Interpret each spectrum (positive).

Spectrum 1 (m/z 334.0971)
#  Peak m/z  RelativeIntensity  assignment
1  288.0903  23  C12H18NO5S+ (CH2O2 lost)
2  270.0796  13  C12H16NO4S+ (CH2O2 + H2O lost)
3  252.0691  11  C12H14NO3S+ (CH6O4 lost)
4  246.0795  21  C10H16NO4S+ (C3H4O3 lost)
5  228.0688  100  C10H14NO3S+
6  221.0138  11  C10H7NO3S+•
7  210.0583  58  C10H12NO2S+
8  183.0475  7  C9H11O2S+
9  171.0649  12  C8H11O4+
10  168.0479  20  C8H10NOS+
11  164.0378  17  C5H10NO3S+
12  153.0550  10  C8H9O3+
13  146.0270  27  C5H8NO2S+
14  135.0443  58  C8H7O2+
15  130.0501  16  C5H8NO3+
16  122.0274  22  C3H8NO2S+
17  118.0326  37  C4H8NOS+
18  107.0496  41  C7H7O+
19  95.0498  7  C6H7O+
20  84.0452  9  C4H6NO+
21  79.0550  9  C6H7+
22  76.0224  15  C2H6NS+
Result: C13H20NO7S+; most likely C13H19NO7S as [M+H]+. No structure assigned. It comes off at 13.9 min.

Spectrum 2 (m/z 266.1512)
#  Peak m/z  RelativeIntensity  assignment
1  266.1498  94  C13H20N3O3+ precursor
2  248.1399  5  C13H18N3O2+ (H2O lost)
3  241.8994  3
4  224.1394  84  C11H18N3O2+ (C2H2O lost)
5  220.1447  100  C12H18N3O+ (CH2O2 lost)
6  220.0981  3
7  179.1189  3
8  178.1340  69  C10H16N3+ (C3H4O3 lost)
9  163.1235  4
10  162.0223  6
11  161.1077  16  C10H13N2+
12  135.0916  27  C8H11N2+
13  123.0920  15  C7H11N2+
14  121.0851  3
15  120.0809  3
16  114.0555  4  C5H8NO2+
17  109.8947  2
18  85.9948  2
19  71.9189  2
20  58.0732  2
Result: C13H20N3O3+; most likely C13H19N3O3 as [M+H]+. No structure assigned. It comes off at 14.1 min.

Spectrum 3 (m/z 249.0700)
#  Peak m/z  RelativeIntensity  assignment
1  249.0690  78  C12H13N2O2S+ precursor
2  231.0586  100  C12H11N2OS+ (H2O lost)
3  172.0393  44  C10H6NO2+ (C2H7NS lost)
4  171.0553  54  C10H7N2O+ (C2H6OS lost)
5  161.0962  2
6  131.9307  2
7  117.0247  77
8  115.0878  2
9  115.0556  2
10  93.9522  2
11  92.9848  2
12  88.0224  3
13  83.9098  2
14  83.0841  2
Result: C12H13N2O2S+; most likely C12H12N2O2S as [M+H]+. No structure assigned. It comes off at 14.2 min.

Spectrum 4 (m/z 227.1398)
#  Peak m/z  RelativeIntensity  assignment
1  227.1389  95  C11H19N2O3+ precursor
2  209.1290  34  C11H17N2O2+ (H2O lost)
3  203.9386  3
4  199.0868  42
5  181.1332  14  C10H17N2O+ (CH2O2 lost)
6  181.0974  2
7  154.1226  5  C9H16NO+ (C2H3NO2 lost)
8  153.0654  3
9  151.0948  3
10  125.0710  11  C6H9N2O+
11  117.0555  3
12  114.0918  15  C6H12NO+
13  114.0553  15  C5H8NO2+
14  113.9640  3
15  111.0801  2
16  99.0446  2
17  97.0652  3
18  86.0972  100  C5H12N+
19  86.0607  8  C4H8NO+
20  71.0499  2
21  70.0659  8  C4H8N+
Result: C11H19N2O3+; most likely C11H18N2O3 as [M+H]+. No structure assigned. It comes off at 14.2 min.
Candidates for C11H18N2O3 [M+H]+, with the chance of each: CC(C)CC1NC(=O)C2C(O)CCN2C1=O (10%) | CC(C)CC1N=C(O)C2CCC(O)N2C1=O (9%) | cyclo(L-Leu-L-4-Hyp), CC(C)CC1NC(=O)C2CC(O)CN2C1=O (4%) | something else (77%)

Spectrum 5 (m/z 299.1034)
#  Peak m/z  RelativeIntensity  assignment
1  299.1038  2  C16H15N2O4+ precursor
2  188.0707  100  C11H10NO2+
3  146.0603  39  C9H8NO+
4  144.0810  4
5  118.0656  2
6  112.0397  29  C5H6NO2+
7  66.9270  1
8  54.9468  1
Result: C16H15N2O4+; most likely C16H14N2O4 as [M+H]+. No structure assigned. It comes off at 14.2 min.
Candidates for C16H14N2O4 [M+H]+, with the chance of each: 2-(2-furylcarbonylamino)-3-indol-3-ylpropanoic acid, O=C(NC(Cc1c[nH]c2ccccc12)C(=O)O)c1ccco1 (11%) | something else (89%)

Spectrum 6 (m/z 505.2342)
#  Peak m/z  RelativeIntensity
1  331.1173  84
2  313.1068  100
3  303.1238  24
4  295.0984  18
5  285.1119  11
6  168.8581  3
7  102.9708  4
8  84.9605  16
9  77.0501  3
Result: Unassigned. It comes off at 14.3 min.

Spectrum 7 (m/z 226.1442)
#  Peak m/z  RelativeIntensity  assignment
1  226.1438  100  C12H20NO3+ precursor
2  208.1333  52  C12H18NO2+ (H2O lost)
3  208.0976  14
4  208.0607  2
5  190.0862  1
6  183.8631  1
7  180.1387  1
8  180.1251  1
9  180.1017  13  C10H14NO2+ (C2H6O lost)
10  180.0657  1
11  168.1021  19  C9H14NO2+ (C3H6O lost)
12  166.0863  5  C9H12NO2+ (C3H8O lost)
13  162.0911  1
14  150.0916  21  C9H12NO+ (C3H8O2 lost)
15  143.9585  1
16  138.0915  29  C8H12NO+ (C4H8O2 lost)
17  131.8577  1
18  96.0450  1
19  94.0658  1
20  87.0448  2  C4H7O2+
21  71.0501  6  C4H7O+
Result: Composition C12H20NO3+; not identified further. It comes off at 14.5 min.

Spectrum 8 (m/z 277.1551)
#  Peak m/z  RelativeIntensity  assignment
1  277.1548  24  C15H21N2O3+ precursor
2  249.1597  17  C14H21N2O2+ (CO lost)
3  232.1331  10  C14H18NO2+ (CH3NO lost)
4  204.1383  13
5  201.9987  3
6  174.0040  5
7  171.1129  23  C8H15N2O2+
8  164.0703  1
9  147.0439  2
10  136.0758  100  C8H10NO+
11  126.0918  1
12  121.0650  1
13  119.0496  1
14  114.0919  5
15  107.0496  22  C7H7O+
16  86.0972  32  C5H12N+
Result: [M+H]+, C15H20N2O3, CC(C)CC1NC(=O)C(Cc2ccc(O)cc2)NC1=O, Cyclo(Tyr-Leu) [level 2] Stereochemistry is not determined. It comes off at 14.6 min.

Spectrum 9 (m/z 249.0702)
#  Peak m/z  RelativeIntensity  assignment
1  249.0691  76  C12H13N2O2S+ precursor
2  239.0238  4
3  231.0798  6
4  231.0586  100  C12H11N2OS+ (H2O lost)
5  195.8264  4
6  172.0394  34  C10H6NO2+ (C2H7NS lost)
7  171.0554  53  C10H7N2O+ (C2H6OS lost)
8  153.8176  4
9  146.0589  6
10  117.9627  4
11  117.0248  75
12  111.9549  4
13  88.0225  4  C3H6NS+
14  61.9616  3
15  53.9977  3
16  50.9778  3
Result: C12H13N2O2S+; most likely C12H12N2O2S as [M+H]+. No structure assigned. It comes off at 14.8 min.

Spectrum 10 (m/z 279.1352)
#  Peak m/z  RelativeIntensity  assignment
1  237.1233  18  C12H17N2O3+ (C2H2O lost)
2  219.1134  13  C12H15N2O2+ (C2H4O2 lost)
3  209.1292  12  C11H17N2O2+ (C3H2O2 lost)
4  192.1022  23  C11H14NO2+ (C3H5NO2 lost)
5  191.1180  26  C11H15N2O+ (C3H4O3 lost)
6  176.1074  6  C11H14NO+
7  175.1231  100  C11H15N2+
8  174.0914  9  C11H12NO+
9  170.0813  7  C8H12NO3+
10  163.1228  10  C10H15N2+
11  158.0967  11  C11H12N+
12  149.0233  9  C8H5O3+
13  148.1122  79  C10H14N+
14  148.0755  10  C9H10NO+
15  146.0966  24  C10H12N+
16  134.0965  25  C9H12N+
17  128.0709  23  C6H10NO2+
18  126.0917  6  C7H12NO+
19  122.0604  43  C7H8NO+
20  94.0657  11  C6H8N+
21  84.0815  13  C5H10N+
22  82.0660  31  C5H8N+
Result: Tentative composition C14H19N2O4+. It comes off at 14.8 min.

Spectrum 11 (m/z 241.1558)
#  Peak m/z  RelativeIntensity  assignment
1  241.1546  77  C12H21N2O3+ precursor
2  223.1443  31  C12H19N2O2+ (H2O lost)
3  223.0971  2
4  213.1605  9  C11H21N2O2+ (CO lost)
5  199.1328  2
6  197.1284  1
7  195.1493  14  C11H19N2O+ (CH2O2 lost)
8  181.1231  1
9  180.1019  5  C10H14NO2+ (C2H7NO lost)
10  177.0546  1
11  159.1145  1
12  152.1069  10  C9H14NO+ (C3H7NO2 lost)
13  126.0914  2
14  124.1122  1
15  116.1074  100  C6H14NO+
16  113.9672  1
17  98.0972  4
18  83.0499  5  C5H7O+
19  81.0702  1
20  70.0660  13  C4H8N+
21  69.0708  1
Result: C12H21N2O3+; most likely C12H20N2O3 as [M+H]+. No structure assigned. Class: Carboxylic acids and derivatives. It comes off at 14.8 min.

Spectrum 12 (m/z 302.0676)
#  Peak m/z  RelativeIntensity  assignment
1  284.0938  17
2  274.0708  14  C14H12NO5+ (CO lost)
3  256.0610  11  C14H10NO4+ (CH2O2 lost)
4  238.0501  80  C14H8NO3+ (CH2O2 + H2O lost)
5  236.0922  13
6  228.0661  13  C13H10NO3+ (C2H2O3 lost)
7  196.0244  36  C8H6NO5+
8  192.0656  7
9  178.0145  12
10  156.0295  11  C6H6NO4+
11  138.0188  62  C6H4NO3+
12  107.0498  100  C7H7O+
13  79.1133  7
Result: Composition C15H12NO6+; not identified further. It comes off at 15.0 min.

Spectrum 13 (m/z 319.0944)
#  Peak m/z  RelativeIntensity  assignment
1  302.0659  39  C15H12NO6+ (NH3 lost)
2  301.0811  4  C15H13N2O5+ (H2O lost)
3  285.8941  4
4  284.0555  27  C15H10NO5+ (H2O + NH3 lost)
5  274.0709  100  C14H12NO5+ (CH3NO lost)
6  273.0874  6  C14H13N2O4+ (CH2O2 lost)
7  267.8834  4
8  266.0463  4
9  258.0771  5  C14H12NO4+ (CH3NO2 lost)
10  256.0605  42  C14H10NO4+ (CH5NO2 lost)
11  240.0659  5  C14H10NO3+ (CH5NO3 lost)
12  238.0502  27  C14H8NO3+ (CH7NO3 lost)
13  228.0654  10  C13H10NO3+ (C2H5NO3 lost)
14  196.0241  92  C8H6NO5+
15  195.0404  2
16  178.0133  18
17  165.0550  8  C9H9O3+
18  156.0296  2
19  138.0187  16  C6H4NO3+
20  130.0654  2
21  110.0604  1
22  107.0497  96  C7H7O+
Result: C15H15N2O6+; most likely C15H14N2O6 as [M+H]+. No structure assigned. It comes off at 15.0 min.

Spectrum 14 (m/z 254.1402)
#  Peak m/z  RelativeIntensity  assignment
1  254.1387  100  C13H20NO4+ precursor
2  236.1283  73  C13H18NO3+ (H2O lost)
3  232.8335  2
4  218.1178  9  C13H16NO2+ (2 H2O lost)
5  204.1032  3  C12H14NO2+ (CH6O2 lost)
6  198.8493  2
7  194.0794  2
8  192.1022  8  C11H14NO2+ (C2H6O2 lost)
9  180.1016  18  C10H14NO2+ (C3H6O2 lost)
10  168.0483  3
11  166.0865  4  C9H12NO2+ (C4H8O2 lost)
12  142.0867  5  C7H12NO2+
13  120.0818  2
Result: Tentative composition C13H20NO4+. It comes off at 15.1 min.

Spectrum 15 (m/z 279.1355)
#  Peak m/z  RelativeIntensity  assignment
1  237.1234  21  C12H17N2O3+ (C2H2O lost)
2  219.1127  13  C12H15N2O2+ (C2H4O2 lost)
3  209.1285  12  C11H17N2O2+ (C3H2O2 lost)
4  192.1020  23  C11H14NO2+ (C3H5NO2 lost)
5  191.1180  28  C11H15N2O+ (C3H4O3 lost)
6  176.1070  9  C11H14NO+
7  175.1231  100  C11H15N2+
8  174.0912  10  C11H12NO+
9  163.1229  13  C10H15N2+
10  158.0965  9  C11H12N+
11  148.1122  78  C10H14N+
12  148.0757  11  C9H10NO+
13  148.0476  13
14  147.0442  8  C9H7O2+
15  146.0965  30  C10H12N+
16  134.0966  25  C9H12N+
17  128.0708  23  C6H10NO2+
18  122.0603  50  C7H8NO+
19  120.0809  9  C8H10N+
20  94.0658  13  C6H8N+
21  84.0816  11  C5H10N+
22  82.0659  28  C5H8N+
Result: Tentative composition C14H19N2O4+. It comes off at 15.4 min.

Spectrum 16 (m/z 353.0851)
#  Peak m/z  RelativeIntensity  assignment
1  335.2314  2
2  311.0729  2
3  307.0801  2
4  264.8893  2
5  192.0691  36  C7H14NO3S+
6  190.0533  100  C7H12NO3S+
7  174.0582  8  C7H12NO2S+
8  172.0429  4  C7H10NO2S+
9  170.8596  2
10  162.0219  36  C5H8NO3S+
11  151.9828  2
12  146.0637  13  C6H12NOS+
13  85.1017  2
14  77.0063  14  C2H5OS+
Result: C12H21N2O6S2+; most likely C12H20N2O6S2 as [M+H]+. No structure assigned. Class: Carboxylic acids and derivatives. It comes off at 15.6 min.
Candidates for C12H20N2O6S2 [M+H]+, with the chance of each: CC(=O)NC(CSSCC(NC(=O)C(C)C)C(=O)O)C(=O)O (21%) | something else (79%)

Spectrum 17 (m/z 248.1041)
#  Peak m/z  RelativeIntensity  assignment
1  231.0766  8  C12H11N2O3+ (NH3 lost)
2  215.0227  2
3  205.0976  4  C11H13N2O2+ (HNCO lost)
4  202.0999  5
5  197.0125  3
6  188.0707  100  C11H10NO2+ (CH4N2O lost)
7  187.0868  6  C11H11N2O+ (CH3NO2 lost)
8  185.1175  2
9  185.0709  11  C11H9N2O+ (CH5NO2 lost)
10  170.0605  2  C11H8NO+ (CH6N2O2 lost)
11  167.1069  1
12  159.0918  25  C10H11N2+ tryptophan immonium
13  146.0602  16  C9H8NO+
14  144.0807  3  C10H10N+
15  132.0810  4  C9H10N+
16  130.0651  4  C9H8N+ indolylmethyl (quinolinium)
Result: [M+H]+ of C12H13N3O3; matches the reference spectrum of NC(=O)NC(Cc1c[nH]c2ccccc12)C(=O)O. It comes off at 15.6 min.

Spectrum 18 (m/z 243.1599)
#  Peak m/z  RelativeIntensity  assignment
1  243.1584  9  C13H23O4+ precursor
2  225.1487  18  C13H21O3+ (H2O lost)
3  215.0228  10
4  207.1382  31  C13H19O2+ (2 H2O lost)
5  197.0122  14
6  169.0859  5  C9H13O3+ (C4H10O lost)
7  157.0859  11  C8H13O3+ (C5H10O lost)
8  141.0918  4
9  141.0555  5  C7H9O3+
10  133.1019  4
11  127.1122  5  C8H15O+
12  127.0392  11  C6H7O3+
13  109.1017  100  C8H13+
14  107.0859  7  C8H11+
15  95.0865  4
16  93.0708  4
17  83.0866  5  C6H11+
18  83.0502  5  C5H7O+
19  81.0710  4  C6H9+
20  69.0708  9  C5H9+
21  67.0552  11  C5H7+
22  57.0711  3
Result: C13H23O4+; most likely C13H22O4 as [M+H]+. No structure assigned. It comes off at 15.7 min.

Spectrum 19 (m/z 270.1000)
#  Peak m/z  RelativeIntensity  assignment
1  252.0862  8  C12H14NO5+ (H2O lost)
2  252.0147  1
3  234.0761  100  C12H12NO4+ (2 H2O lost)
4  227.0793  3
5  216.0656  98  C12H10NO3+ (3 H2O lost)
6  198.0550  58  C12H8NO2+ (H8O4 lost)
7  174.0556  3
8  170.0601  4
9  162.0548  10  C9H8NO2+
10  148.0397  3
11  144.0443  9  C9H6NO+
12  138.0551  1
13  132.0445  1
14  120.0446  5  C7H6NO+
15  115.0397  3
16  103.0399  3
17  85.0291  2
18  73.0293  1
19  57.0345  1
Result: C12H16NO6+; most likely C12H15NO6 as [M+H]+. No structure assigned. It comes off at 15.8 min.
Candidates for C12H15NO6 [M+H]+, with the chance of each: 2-(2,3,4,5-tetrahydroxypent-1-enylamino)benzoic acid, O=C(O)c1ccccc1NC=C(O)C(O)C(O)CO (48%) | 2-[(2,3,4-trihydroxyoxolan-2-yl)methylamino]benzoic acid, O=C(O)c1ccccc1NCC1(O)OCC(O)C1O (13%) | Nc1c(C(=O)O)cccc1C1OC(CO)C(O)C1O (6%) | O=C(O)c1ccccc1NC1OC(CO)C(O)C1O (4%) | 2-[(3,4,5-trihydroxyoxan-2-yl)amino]benzoic acid, O=C(O)c1ccccc1NC1OCC(O)C(O)C1O (4%) | something else (25%)

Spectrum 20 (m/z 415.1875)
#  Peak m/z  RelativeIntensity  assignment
1  208.0970  18  C11H14NO3+
2  190.0863  8  C11H12NO2+
3  166.0864  100  C9H12NO2+
4  162.0915  83  C10H12NO+
5  149.0602  1
6  120.0811  86  C8H10N+
Result: Composition C22H27N2O6+; not identified further. It comes off at 15.9 min.
Candidates for C11H13NO3 [2M+H]+, with the chance of each: N-acetylphenylalanine, CC(=O)NC(Cc1ccccc1)C(=O)O (30%) | something else (70%)

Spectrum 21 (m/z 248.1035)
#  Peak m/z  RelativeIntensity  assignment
1  238.0752  1
2  231.0763  9  C12H11N2O3+ (NH3 lost)
3  220.0645  3
4  213.0657  1  C12H9N2O2+ (H2O + NH3 lost)
5  205.0969  5  C11H13N2O2+ (HNCO lost)
6  202.0983  6  C11H12N3O+ (CH2O2 lost)
7  188.0707  100  C11H10NO2+ (CH4N2O lost)
8  187.0868  6  C11H11N2O+ (CH3NO2 lost)
9  185.1171  3
10  185.0710  10  C11H9N2O+ (CH5NO2 lost)
11  170.0596  2  C11H8NO+ (CH6N2O2 lost)
12  169.0761  1  C11H9N2+ (CH5NO3 lost)
13  167.1068  2
14  166.0864  2
15  159.0918  25  C10H11N2+ tryptophan immonium
16  146.0601  15  C9H8NO+
17  144.0810  2  C10H10N+
18  132.0805  3  C9H10N+
19  130.0654  4  C9H8N+ indolylmethyl (quinolinium)
20  120.0812  2
Result: Level 2: C12H13N3O3 | [M+H]+ | NC(=O)NC(Cc1c[nH]c2ccccc12)C(=O)O. It comes off at 15.9 min.

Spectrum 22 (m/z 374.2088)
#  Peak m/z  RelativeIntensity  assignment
1  374.2068  4  C20H28N3O4+ precursor
2  338.0816  10
3  277.1544  15  C15H21N2O3+ (C5H7NO lost)
4  231.1046  2
5  227.0490  18
6  209.1285  43  C11H17N2O2+
7  209.0389  8
8  181.1336  65  C10H17N2O+
9  178.0875  7  C10H12NO2+
10  177.0554  3
11  172.0069  3
12  153.1387  100  C9H17N2+
13  136.0770  3
14  120.0660  3
15  102.0559  4
16  96.0931  2
17  86.0975  2
18  84.0815  37  C5H10N+
19  72.0817  30  C4H10N+
20  70.0661  54  C4H8N+
Result: C20H28N3O4+; most likely C20H27N3O4 as [M+H]+. No structure assigned. It comes off at 16.2 min.

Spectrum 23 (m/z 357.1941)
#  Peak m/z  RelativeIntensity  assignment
1  357.1910  15  C19H25N4O3+ precursor
2  315.1833  15  C17H23N4O2+ (C2H2O lost)
3  298.1556  16  C17H20N3O2+ (C2H5NO lost)
4  228.1344  35  C10H18N3O3+
5  226.1196  3
6  186.1241  13  C8H16N3O2+
7  177.0556  1
8  170.0604  6  C11H8NO+
9  169.0975  8  C8H13N2O2+
10  167.0828  2
11  147.9041  1
12  132.0812  2
13  130.0654  100  C9H8N+
14  128.8519  1
15  126.0918  5  C7H12NO+
16  97.9184  1
Result: C19H25N4O3+; most likely C19H24N4O3 as [M+H]+. No structure assigned. It comes off at 16.3 min.
Candidates for C19H24N4O3 [M+H]+, with the chance of each: CC(=O)NCCCCC1NC(=O)C(Cc2c[nH]c3ccccc23)NC1=O (in silico) (16%) | something else (84%)

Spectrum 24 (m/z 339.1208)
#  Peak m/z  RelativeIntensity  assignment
1  333.8000  3
2  331.1349  3
3  293.1119  4
4  275.1027  100  C14H15N2O4+ (CH2O2 + H2O lost)
5  255.0897  3
6  247.1071  4
7  177.0548  4  C10H9O3+
8  162.0552  44  C9H8NO2+
9  157.8042  3
10  156.0651  4  C7H10NO3+
11  136.0760  39  C8H10NO+
12  130.0502  62  C5H8NO3+
13  120.9746  3
14  112.9268  3
15  112.0396  6  C5H6NO2+
16  97.9921  3
17  86.0609  93  C4H8NO+
18  69.0345  5  C4H5O+
Result: Tentative composition C15H19N2O7+. It comes off at 16.4 min.

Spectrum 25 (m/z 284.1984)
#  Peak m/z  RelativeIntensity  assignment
1  284.1968  52  C14H26N3O3+ precursor
2  266.1864  3
3  256.2004  2
4  242.1863  78  C12H24N3O2+ (C2H2O lost)
5  225.1597  100  C12H21N2O2+ (C2H5NO lost)
6  224.1756  5  C12H22N3O+ (C2H4O2 lost)
7  207.1486  2
8  197.1650  7  C11H21N2O+ (C3H5NO2 lost)
9  169.0975  2
10  162.0556  2
11  141.1022  3
12  129.1024  2
13  126.0917  11  C7H12NO+
14  118.0652  1
15  112.0761  2
16  86.0972  2
17  84.0815  6  C5H10N+
18  70.0658  1
19  57.0708  1
Result: C14H26N3O3+; most likely C14H25N3O3 as [M+H]+. No structure assigned. It comes off at 16.7 min.
Candidates for C14H25N3O3 [M+H]+, with the chance of each: CC(=O)NCCCCC1NC(=O)C(CC(C)C)NC1=O (in silico) (13%) | something else (87%)

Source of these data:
Species: Streptomyces coelicolor
Instrument: Diones UltiMate 3000
Study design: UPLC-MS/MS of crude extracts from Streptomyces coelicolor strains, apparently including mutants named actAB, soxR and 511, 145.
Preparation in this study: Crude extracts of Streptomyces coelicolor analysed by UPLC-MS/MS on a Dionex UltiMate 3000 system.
Data set: Streptomyces data August 2019
